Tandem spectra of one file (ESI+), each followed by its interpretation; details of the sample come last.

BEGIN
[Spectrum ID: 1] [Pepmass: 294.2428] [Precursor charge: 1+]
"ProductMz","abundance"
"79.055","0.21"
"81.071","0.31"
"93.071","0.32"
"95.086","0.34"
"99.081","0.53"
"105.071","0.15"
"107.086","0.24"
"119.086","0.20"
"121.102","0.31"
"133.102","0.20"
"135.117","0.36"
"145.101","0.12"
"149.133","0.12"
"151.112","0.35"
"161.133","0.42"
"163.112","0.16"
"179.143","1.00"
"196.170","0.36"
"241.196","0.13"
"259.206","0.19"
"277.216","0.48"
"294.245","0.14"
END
Composition C18H32NO2+; not identified further. Confidence 0.99. RT = 336 s.
Peak assignments: 294.245 C18H32NO2+ precursor; 277.216 C18H29O2+; 259.206 C18H27O+; 241.196 C18H25+; 196.170 C12H22NO+; 179.143 C12H19O+; 163.112 C11H15O+; 161.133 C12H17+; 151.112 C10H15O+; 149.133 C11H17+; 145.101 C11H13+; 135.117 C10H15+; 133.102 C10H13+; 121.102 C9H13+; 119.086 C9H11+; 107.086 C8H11+; 105.071 C8H9+; 99.081 C6H11O+; 95.086 C7H11+; 93.071 C7H9+; 81.071 C6H9+; 79.055 C6H7+

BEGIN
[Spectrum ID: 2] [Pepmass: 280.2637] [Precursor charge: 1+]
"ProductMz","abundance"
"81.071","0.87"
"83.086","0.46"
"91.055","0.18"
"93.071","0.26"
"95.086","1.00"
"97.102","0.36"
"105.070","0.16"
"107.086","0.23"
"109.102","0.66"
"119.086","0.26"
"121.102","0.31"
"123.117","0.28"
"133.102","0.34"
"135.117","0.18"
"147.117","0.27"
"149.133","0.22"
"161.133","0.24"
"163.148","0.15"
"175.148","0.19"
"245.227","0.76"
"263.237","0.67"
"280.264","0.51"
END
Composition C18H34NO+; not identified further. Confidence 0.99. RT = 338 s.
Peak assignments: 280.264 C18H34NO+ precursor; 263.237 C18H31O+; 245.227 C18H29+; 163.148 C12H19+; 149.133 C11H17+; 147.117 C11H15+; 135.117 C10H15+; 133.102 C10H13+; 123.117 C9H15+; 121.102 C9H13+; 119.086 C9H11+; 109.102 C8H13+; 107.086 C8H11+; 105.070 C8H9+; 97.102 C7H13+; 95.086 C7H11+; 93.071 C7H9+; 91.055 C7H7+; 83.086 C6H11+; 81.071 C6H9+

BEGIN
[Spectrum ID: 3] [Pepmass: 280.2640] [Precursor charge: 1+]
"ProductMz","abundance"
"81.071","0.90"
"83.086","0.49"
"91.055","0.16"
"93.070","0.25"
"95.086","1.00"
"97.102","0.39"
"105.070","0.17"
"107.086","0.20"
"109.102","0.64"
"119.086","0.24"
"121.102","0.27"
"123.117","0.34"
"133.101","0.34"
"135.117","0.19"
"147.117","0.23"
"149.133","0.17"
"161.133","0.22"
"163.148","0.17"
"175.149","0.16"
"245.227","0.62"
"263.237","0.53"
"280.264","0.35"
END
Composition C18H34NO+; not identified further. Likely class: Fatty Acyls. Confidence 0.99. RT = 344 s.
Peak assignments: 280.264 C18H34NO+ precursor; 263.237 C18H31O+; 245.227 C18H29+; 163.148 C12H19+; 149.133 C11H17+; 147.117 C11H15+; 135.117 C10H15+; 133.101 C10H13+; 123.117 C9H15+; 121.102 C9H13+; 119.086 C9H11+; 109.102 C8H13+; 107.086 C8H11+; 105.070 C8H9+; 97.102 C7H13+; 95.086 C7H11+; 93.070 C7H9+; 91.055 C7H7+; 83.086 C6H11+; 81.071 C6H9+

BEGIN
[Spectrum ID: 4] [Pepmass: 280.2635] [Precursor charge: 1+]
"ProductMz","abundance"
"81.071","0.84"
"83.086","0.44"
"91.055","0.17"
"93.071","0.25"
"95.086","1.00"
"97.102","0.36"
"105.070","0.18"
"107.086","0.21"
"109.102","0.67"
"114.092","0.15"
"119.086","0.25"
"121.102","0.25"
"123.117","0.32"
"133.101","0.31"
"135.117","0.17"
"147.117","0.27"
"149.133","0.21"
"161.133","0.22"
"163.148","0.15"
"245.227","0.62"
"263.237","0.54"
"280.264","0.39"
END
Composition C18H34NO+; not identified further. Confidence 0.99. RT = 349 s.
Peak assignments: 280.264 C18H34NO+ precursor; 263.237 C18H31O+; 245.227 C18H29+; 163.148 C12H19+; 149.133 C11H17+; 147.117 C11H15+; 135.117 C10H15+; 133.101 C10H13+; 123.117 C9H15+; 121.102 C9H13+; 119.086 C9H11+; 114.092 C6H12NO+; 109.102 C8H13+; 107.086 C8H11+; 105.070 C8H9+; 97.102 C7H13+; 95.086 C7H11+; 93.071 C7H9+; 91.055 C7H7+; 83.086 C6H11+; 81.071 C6H9+

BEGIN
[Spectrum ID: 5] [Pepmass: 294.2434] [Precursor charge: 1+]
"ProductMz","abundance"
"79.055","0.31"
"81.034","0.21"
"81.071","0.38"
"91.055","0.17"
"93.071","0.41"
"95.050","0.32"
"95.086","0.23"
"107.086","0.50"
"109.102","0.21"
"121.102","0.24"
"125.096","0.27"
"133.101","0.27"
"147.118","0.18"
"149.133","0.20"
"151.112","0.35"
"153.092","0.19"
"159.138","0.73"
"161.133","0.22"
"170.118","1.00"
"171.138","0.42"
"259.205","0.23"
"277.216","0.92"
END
Composition C18H32NO2+; not identified further. Confidence 0.93. RT = 349 s.
Peak assignments: 277.216 C18H29O2+; 171.138 C10H19O2+; 170.118 C9H16NO2+; 161.133 C12H17+; 159.138 C9H19O2+; 153.092 C9H13O2+; 151.112 C10H15O+; 149.133 C11H17+; 147.118 C11H15+; 133.101 C10H13+; 125.096 C8H13O+; 121.102 C9H13+; 109.102 C8H13+; 107.086 C8H11+; 95.086 C7H11+; 95.050 C6H7O+; 93.071 C7H9+; 91.055 C7H7+; 81.071 C6H9+; 81.034 C5H5O+; 79.055 C6H7+

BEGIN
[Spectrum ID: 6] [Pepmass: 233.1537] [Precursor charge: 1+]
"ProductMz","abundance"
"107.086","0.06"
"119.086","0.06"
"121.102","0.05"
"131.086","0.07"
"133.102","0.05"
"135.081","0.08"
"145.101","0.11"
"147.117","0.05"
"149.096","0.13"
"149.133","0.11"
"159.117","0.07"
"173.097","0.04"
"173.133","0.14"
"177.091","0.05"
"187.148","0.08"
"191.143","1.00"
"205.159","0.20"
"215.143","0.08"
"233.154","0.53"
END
Composition C15H21O2+; not identified further. Confidence 1.00. RT = 353 s.
Peak assignments: 233.154 C15H21O2+ precursor; 215.143 C15H19O+; 205.159 C14H21O+; 191.143 C13H19O+; 187.148 C14H19+; 177.091 C11H13O2+; 173.133 C13H17+; 173.097 C12H13O+; 159.117 C12H15+; 149.133 C11H17+; 149.096 C10H13O+; 147.117 C11H15+; 145.101 C11H13+; 135.081 C9H11O+; 133.102 C10H13+; 131.086 C10H11+; 121.102 C9H13+; 119.086 C9H11+; 107.086 C8H11+

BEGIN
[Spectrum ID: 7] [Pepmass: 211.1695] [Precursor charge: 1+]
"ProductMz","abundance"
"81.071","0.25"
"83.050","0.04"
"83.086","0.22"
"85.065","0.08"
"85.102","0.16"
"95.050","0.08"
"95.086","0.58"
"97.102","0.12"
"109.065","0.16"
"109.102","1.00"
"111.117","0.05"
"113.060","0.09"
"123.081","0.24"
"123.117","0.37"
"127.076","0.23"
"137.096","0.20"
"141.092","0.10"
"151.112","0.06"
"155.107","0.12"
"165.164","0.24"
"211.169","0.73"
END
C13H23O2+; most likely C13H22O2 as [M+H]+. No structure assigned. Confidence 0.98. RT = 354 s.
Peak assignments: 211.169 C13H23O2+ precursor; 165.164 C12H21+; 155.107 C9H15O2+; 151.112 C10H15O+; 141.092 C8H13O2+; 137.096 C9H13O+; 127.076 C7H11O2+; 123.117 C9H15+; 123.081 C8H11O+; 113.060 C6H9O2+; 111.117 C8H15+; 109.102 C8H13+; 109.065 C7H9O+; 97.102 C7H13+; 95.086 C7H11+; 95.050 C6H7O+; 85.102 C6H13+; 85.065 C5H9O+; 83.086 C6H11+; 83.050 C5H7O+; 81.071 C6H9+

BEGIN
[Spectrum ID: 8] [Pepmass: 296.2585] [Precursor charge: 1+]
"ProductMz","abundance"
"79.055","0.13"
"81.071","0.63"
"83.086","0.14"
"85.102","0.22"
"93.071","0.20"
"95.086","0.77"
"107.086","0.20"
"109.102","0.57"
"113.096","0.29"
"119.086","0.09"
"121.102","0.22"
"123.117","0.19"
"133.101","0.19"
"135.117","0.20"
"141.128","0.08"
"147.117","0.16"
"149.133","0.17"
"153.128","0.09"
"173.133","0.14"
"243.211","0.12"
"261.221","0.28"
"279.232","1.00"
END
Composition C18H34NO2+; not identified further. Confidence 1.00. RT = 355 s.
Peak assignments: 279.232 C18H31O2+; 261.221 C18H29O+; 243.211 C18H27+; 153.128 C10H17O+; 149.133 C11H17+; 147.117 C11H15+; 141.128 C9H17O+; 135.117 C10H15+; 133.101 C10H13+; 123.117 C9H15+; 121.102 C9H13+; 119.086 C9H11+; 113.096 C7H13O+; 109.102 C8H13+; 107.086 C8H11+; 95.086 C7H11+; 93.071 C7H9+; 85.102 C6H13+; 83.086 C6H11+; 81.071 C6H9+; 79.055 C6H7+

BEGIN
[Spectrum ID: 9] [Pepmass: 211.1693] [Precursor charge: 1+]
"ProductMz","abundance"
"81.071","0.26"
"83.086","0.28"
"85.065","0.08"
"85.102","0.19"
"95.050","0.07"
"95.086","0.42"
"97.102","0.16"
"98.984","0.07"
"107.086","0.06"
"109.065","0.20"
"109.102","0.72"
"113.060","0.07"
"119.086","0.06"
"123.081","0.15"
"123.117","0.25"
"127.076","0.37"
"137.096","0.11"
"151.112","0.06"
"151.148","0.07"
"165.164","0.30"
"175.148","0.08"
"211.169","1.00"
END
C13H23O2+; most likely C13H22O2 as [M+H]+. No structure assigned. Confidence 0.94. RT = 359 s.
Candidates for C13H22O2 [M+H]+, with the chance of each: 2-heptyl-3,4-dimethyl-2H-furan-5-one, CCCCCCCC1OC(=O)C(C)=C1C, p=0.17; 5-methyl-3-(5-methylheptyl)furan-2(5H)-one, CCC(C)CCCCC1=CC(C)OC1=O, p=0.04; 3-nonylideneoxolan-2-one, CCCCCCCCC=C1CCOC1=O, p=0.03; something else, p=0.76
Peak assignments: 211.169 C13H23O2+ precursor; 175.148 C13H19+; 165.164 C12H21+; 151.148 C11H19+; 151.112 C10H15O+; 137.096 C9H13O+; 127.076 C7H11O2+; 123.117 C9H15+; 123.081 C8H11O+; 113.060 C6H9O2+; 109.102 C8H13+; 109.065 C7H9O+; 107.086 C8H11+; 97.102 C7H13+; 95.086 C7H11+; 95.050 C6H7O+; 85.102 C6H13+; 85.065 C5H9O+; 83.086 C6H11+; 81.071 C6H9+

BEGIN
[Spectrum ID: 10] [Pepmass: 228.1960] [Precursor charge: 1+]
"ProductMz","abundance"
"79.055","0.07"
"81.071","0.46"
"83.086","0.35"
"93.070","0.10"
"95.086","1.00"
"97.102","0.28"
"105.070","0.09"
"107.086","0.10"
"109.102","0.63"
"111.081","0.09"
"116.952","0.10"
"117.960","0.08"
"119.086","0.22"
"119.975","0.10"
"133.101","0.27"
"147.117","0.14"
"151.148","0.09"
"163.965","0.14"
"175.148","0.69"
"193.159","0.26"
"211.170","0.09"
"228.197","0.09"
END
Composition C13H26NO2+; not identified further. Likely class: Fatty Acyls. Confidence 1.00. RT = 360 s.
Peak assignments: 228.197 C13H26NO2+ precursor; 211.170 C13H23O2+; 193.159 C13H21O+; 175.148 C13H19+; 151.148 C11H19+; 147.117 C11H15+; 133.101 C10H13+; 119.086 C9H11+; 111.081 C7H11O+; 109.102 C8H13+; 107.086 C8H11+; 105.070 C8H9+; 97.102 C7H13+; 95.086 C7H11+; 93.070 C7H9+; 83.086 C6H11+; 81.071 C6H9+; 79.055 C6H7+

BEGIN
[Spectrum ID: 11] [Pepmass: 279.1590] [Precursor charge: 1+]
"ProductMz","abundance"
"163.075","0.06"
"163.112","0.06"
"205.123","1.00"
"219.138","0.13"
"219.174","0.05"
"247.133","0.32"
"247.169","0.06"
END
C16H23O4+; most likely C16H22O4 as [M+H]+. No structure assigned. Confidence 0.90. RT = 361 s.
Peak assignments: 247.133 C15H19O3+; 219.138 C14H19O2+; 205.123 C13H17O2+; 163.112 C11H15O+; 163.075 C10H11O2+

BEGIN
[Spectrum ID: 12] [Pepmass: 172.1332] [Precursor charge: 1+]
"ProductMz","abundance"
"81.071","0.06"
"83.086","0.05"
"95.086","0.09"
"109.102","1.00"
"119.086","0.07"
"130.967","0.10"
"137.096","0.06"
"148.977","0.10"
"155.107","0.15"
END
C9H18NO2+; most likely C9H14O2 as [M+NH4]+. No structure assigned. Confidence 0.82. RT = 363 s.
Peak assignments: 155.107 C9H15O2+; 137.096 C9H13O+; 119.086 C9H11+; 109.102 C8H13+; 95.086 C7H11+; 83.086 C6H11+; 81.071 C6H9+

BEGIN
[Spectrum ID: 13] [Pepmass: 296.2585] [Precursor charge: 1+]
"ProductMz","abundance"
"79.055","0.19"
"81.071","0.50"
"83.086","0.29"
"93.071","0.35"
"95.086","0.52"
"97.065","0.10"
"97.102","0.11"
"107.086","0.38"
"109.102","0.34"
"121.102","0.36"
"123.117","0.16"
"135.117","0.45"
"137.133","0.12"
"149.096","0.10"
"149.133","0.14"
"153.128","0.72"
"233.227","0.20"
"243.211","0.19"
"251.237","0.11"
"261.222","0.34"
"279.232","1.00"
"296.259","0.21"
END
Composition C18H34NO2+; not identified further. Confidence 1.00. RT = 365 s.
Peak assignments: 296.259 C18H34NO2+ precursor; 279.232 C18H31O2+; 261.222 C18H29O+; 251.237 C17H31O+; 243.211 C18H27+; 233.227 C17H29+; 153.128 C10H17O+; 149.133 C11H17+; 149.096 C10H13O+; 137.133 C10H17+; 135.117 C10H15+; 123.117 C9H15+; 121.102 C9H13+; 109.102 C8H13+; 107.086 C8H11+; 97.102 C7H13+; 97.065 C6H9O+; 95.086 C7H11+; 93.071 C7H9+; 83.086 C6H11+; 81.071 C6H9+; 79.055 C6H7+

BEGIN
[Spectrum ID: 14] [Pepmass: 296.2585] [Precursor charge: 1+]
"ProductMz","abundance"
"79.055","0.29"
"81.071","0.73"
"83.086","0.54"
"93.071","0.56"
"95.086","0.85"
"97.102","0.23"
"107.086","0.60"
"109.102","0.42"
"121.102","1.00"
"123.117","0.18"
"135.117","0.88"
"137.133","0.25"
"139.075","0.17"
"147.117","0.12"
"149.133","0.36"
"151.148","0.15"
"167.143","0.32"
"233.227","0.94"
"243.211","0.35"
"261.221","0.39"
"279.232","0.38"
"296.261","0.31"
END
Composition C18H34NO2+; not identified further. Confidence 0.98. RT = 372 s.
Peak assignments: 296.261 C18H34NO2+ precursor; 279.232 C18H31O2+; 261.221 C18H29O+; 243.211 C18H27+; 233.227 C17H29+; 167.143 C11H19O+; 151.148 C11H19+; 149.133 C11H17+; 147.117 C11H15+; 139.075 C8H11O2+; 137.133 C10H17+; 135.117 C10H15+; 123.117 C9H15+; 121.102 C9H13+; 109.102 C8H13+; 107.086 C8H11+; 97.102 C7H13+; 95.086 C7H11+; 93.071 C7H9+; 83.086 C6H11+; 81.071 C6H9+; 79.055 C6H7+

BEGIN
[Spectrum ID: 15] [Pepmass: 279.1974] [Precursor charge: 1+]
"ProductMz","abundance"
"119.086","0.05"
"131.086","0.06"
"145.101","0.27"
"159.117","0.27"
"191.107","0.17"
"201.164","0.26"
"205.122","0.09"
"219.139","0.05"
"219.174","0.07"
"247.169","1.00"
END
Composition C17H27O3+; not identified further. Confidence 1.00. RT = 373 s.
Peak assignments: 247.169 C16H23O2+; 219.174 C15H23O+; 219.139 C14H19O2+; 205.122 C13H17O2+; 201.164 C15H21+; 191.107 C12H15O2+; 159.117 C12H15+; 145.101 C11H13+; 131.086 C10H11+; 119.086 C9H11+

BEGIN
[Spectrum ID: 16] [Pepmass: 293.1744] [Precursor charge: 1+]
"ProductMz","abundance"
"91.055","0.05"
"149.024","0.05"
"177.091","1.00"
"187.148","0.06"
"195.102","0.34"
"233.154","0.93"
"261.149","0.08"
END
Composition C17H25O4+; not identified further. Confidence 1.00. RT = 378 s.
Peak assignments: 261.149 C16H21O3+; 233.154 C15H21O2+; 195.102 C11H15O3+; 177.091 C11H13O2+; 149.024 C8H5O3+; 91.055 C7H7+

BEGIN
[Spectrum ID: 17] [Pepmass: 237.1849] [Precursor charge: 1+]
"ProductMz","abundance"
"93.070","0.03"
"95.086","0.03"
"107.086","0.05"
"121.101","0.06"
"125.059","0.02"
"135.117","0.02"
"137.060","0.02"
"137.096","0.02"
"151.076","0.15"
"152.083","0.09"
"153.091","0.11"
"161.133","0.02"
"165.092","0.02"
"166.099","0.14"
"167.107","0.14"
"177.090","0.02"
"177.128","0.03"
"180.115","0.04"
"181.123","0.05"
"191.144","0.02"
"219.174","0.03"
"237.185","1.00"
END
Composition C15H25O2+; not identified further. Confidence 1.00. RT = 383 s.
Peak assignments: 237.185 C15H25O2+ precursor; 219.174 C15H23O+; 191.144 C13H19O+; 181.123 C11H17O2+; 180.115 C11H16O2+•; 177.128 C12H17O+; 167.107 C10H15O2+; 166.099 C10H14O2+•; 165.092 C10H13O2+; 161.133 C12H17+; 153.091 C9H13O2+; 152.083 C9H12O2+•; 151.076 C9H11O2+; 137.096 C9H13O+; 137.060 C8H9O2+; 135.117 C10H15+; 125.059 C7H9O2+; 121.101 C9H13+; 107.086 C8H11+; 95.086 C7H11+; 93.070 C7H9+

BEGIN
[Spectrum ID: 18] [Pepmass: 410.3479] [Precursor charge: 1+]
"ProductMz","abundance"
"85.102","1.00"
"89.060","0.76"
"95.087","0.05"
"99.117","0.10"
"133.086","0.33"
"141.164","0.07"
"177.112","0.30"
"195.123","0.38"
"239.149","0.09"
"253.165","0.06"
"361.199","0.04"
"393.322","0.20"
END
C21H48NO6+; most likely C21H44O6 as [M+NH4]+. No structure assigned. Confidence 0.98. RT = 397 s.
Candidates for C21H44O6 [M+NH4]+, with the chance of each: 2-[2-[2-[2-(2-undecoxyethoxy)ethoxy]ethoxy]ethoxy]ethanol, CCCCCCCCCCCOCCOCCOCCOCCOCCO, p=0.11; CCCCCCCCCCOCC(C)OCCOCCOCCOCCO (in silico), p=0.06; CCCCCCCCCCOCCCOCCOCCOCCOCCO (in silico), p=0.05; something else, p=0.78
Peak assignments: 393.322 C21H45O6+; 253.165 C11H25O6+; 239.149 C10H23O6+; 195.123 C8H19O5+; 141.164 C10H21+; 99.117 C7H15+; 95.087 C7H11+; 85.102 C6H13+

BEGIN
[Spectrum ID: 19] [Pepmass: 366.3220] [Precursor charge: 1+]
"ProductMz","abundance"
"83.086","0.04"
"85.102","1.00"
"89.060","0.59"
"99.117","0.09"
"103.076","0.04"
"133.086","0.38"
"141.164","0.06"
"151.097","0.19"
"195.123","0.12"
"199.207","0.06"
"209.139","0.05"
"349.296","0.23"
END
C19H44NO5+; most likely C19H40O5 as [M+NH4]+. No structure assigned. Confidence 0.99. RT = 398 s.
Peak assignments: 349.296 C19H41O5+; 209.139 C9H21O5+; 199.207 C13H27O+; 195.123 C8H19O5+; 151.097 C6H15O4+; 141.164 C10H21+; 103.076 C5H11O2+; 99.117 C7H15+; 85.102 C6H13+; 83.086 C6H11+

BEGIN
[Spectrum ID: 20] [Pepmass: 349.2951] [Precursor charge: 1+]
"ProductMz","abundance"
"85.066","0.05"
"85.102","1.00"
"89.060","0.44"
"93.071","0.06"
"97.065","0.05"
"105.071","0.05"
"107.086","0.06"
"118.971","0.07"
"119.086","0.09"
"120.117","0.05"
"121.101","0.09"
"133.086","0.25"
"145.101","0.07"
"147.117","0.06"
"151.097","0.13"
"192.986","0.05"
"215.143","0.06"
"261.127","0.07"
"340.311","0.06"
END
Composition C19H41O5+; not identified further. Confidence 1.00. RT = 399 s.
Peak assignments: 151.097 C6H15O4+; 147.117 C11H15+; 145.101 C11H13+; 121.101 C9H13+; 119.086 C9H11+; 107.086 C8H11+; 105.071 C8H9+; 97.065 C6H9O+; 93.071 C7H9+; 85.102 C6H13+; 85.066 C5H9O+

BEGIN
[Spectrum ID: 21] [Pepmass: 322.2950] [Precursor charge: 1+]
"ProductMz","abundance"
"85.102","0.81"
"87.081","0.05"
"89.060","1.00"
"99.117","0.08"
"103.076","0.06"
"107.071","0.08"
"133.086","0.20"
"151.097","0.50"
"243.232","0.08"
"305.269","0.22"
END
C17H40NO4+; most likely C17H36O4 as [M+NH4]+. No structure assigned. Confidence 0.95. RT = 401 s.
Candidates for C17H36O4 [M+NH4]+, with the chance of each: 2-[2-(2-undecoxyethoxy)ethoxy]ethanol, CCCCCCCCCCCOCCOCCOCCO, p=0.21; something else, p=0.79
Peak assignments: 305.269 C17H37O4+; 243.232 C15H31O2+; 151.097 C6H15O4+; 107.071 C4H11O3+; 103.076 C5H11O2+; 99.117 C7H15+; 87.081 C5H11O+; 85.102 C6H13+

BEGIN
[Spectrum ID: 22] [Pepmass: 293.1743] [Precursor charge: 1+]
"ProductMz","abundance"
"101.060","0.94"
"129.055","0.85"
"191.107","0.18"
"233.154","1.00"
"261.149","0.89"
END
C17H25O4+; most likely C17H24O4 as [M+H]+. No structure assigned. Confidence 1.00. RT = 411 s.
Candidates for C17H24O4 [M+H]+, with the chance of each: COC(=O)CCCC(=O)c1cc(C(C)C)c(OC)cc1C, p=0.11; methyl 5-(4-ethoxy-2,3,6-trimethylphenyl)-5-oxopentanoate, CCOc1cc(C)c(C(=O)CCCC(=O)OC)c(C)c1C, p=0.06; something else, p=0.83
Peak assignments: 261.149 C16H21O3+; 233.154 C15H21O2+; 191.107 C12H15O2+; 129.055 C6H9O3+; 101.060 C5H9O2+

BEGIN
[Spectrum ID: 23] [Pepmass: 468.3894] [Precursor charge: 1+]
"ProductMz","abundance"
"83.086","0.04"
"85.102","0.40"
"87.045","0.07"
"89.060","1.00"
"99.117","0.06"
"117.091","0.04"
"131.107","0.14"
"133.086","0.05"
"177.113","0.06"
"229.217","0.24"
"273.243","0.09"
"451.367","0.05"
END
C24H54NO7+; most likely C24H50O7 as [M+NH4]+. No structure assigned. Confidence 0.98. RT = 414 s.
Peak assignments: 451.367 C24H51O7+; 229.217 C14H29O2+; 131.107 C7H15O2+; 117.091 C6H13O2+; 99.117 C7H15+; 87.045 C4H7O2+; 85.102 C6H13+; 83.086 C6H11+

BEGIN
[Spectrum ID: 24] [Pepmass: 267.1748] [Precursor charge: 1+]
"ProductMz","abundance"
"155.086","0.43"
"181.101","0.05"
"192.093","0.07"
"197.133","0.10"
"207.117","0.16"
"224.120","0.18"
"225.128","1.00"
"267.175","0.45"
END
Composition C19H23O+; not identified further. Confidence 1.00. RT = 414 s.
Peak assignments: 267.175 C19H23O+ precursor; 225.128 C16H17O+; 224.120 C16H16O+•; 207.117 C16H15+; 197.133 C15H17+; 181.101 C14H13+; 155.086 C12H11+

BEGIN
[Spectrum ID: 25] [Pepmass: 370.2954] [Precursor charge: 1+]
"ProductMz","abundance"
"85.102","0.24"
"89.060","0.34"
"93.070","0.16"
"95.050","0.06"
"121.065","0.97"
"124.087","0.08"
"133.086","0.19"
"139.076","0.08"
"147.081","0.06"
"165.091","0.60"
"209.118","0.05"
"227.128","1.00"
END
C21H40NO4+; most likely C21H36O4 as [M+NH4]+. No structure assigned. Confidence 0.99. RT = 420 s.
Candidates for C21H36O4 [M+NH4]+, with the chance of each: CCCCCCC(C)(C)c1ccc(OCCOCCOCCO)cc1, p=0.29; something else, p=0.71
Peak assignments: 227.128 C12H19O4+; 165.091 C10H13O2+; 147.081 C10H11O+; 139.076 C8H11O2+; 121.065 C8H9O+; 95.050 C6H7O+; 93.070 C7H9+; 85.102 C6H13+

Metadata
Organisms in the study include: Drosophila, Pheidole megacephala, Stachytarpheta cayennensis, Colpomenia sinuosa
Mass spectrometer: Q Exactive
Preparation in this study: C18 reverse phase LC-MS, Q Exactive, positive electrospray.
Latitude and longitude as deposited: 21.63 N, 158.05 W
Material: seawater dissolved organic matter
Extract: methanol (100%)
Method: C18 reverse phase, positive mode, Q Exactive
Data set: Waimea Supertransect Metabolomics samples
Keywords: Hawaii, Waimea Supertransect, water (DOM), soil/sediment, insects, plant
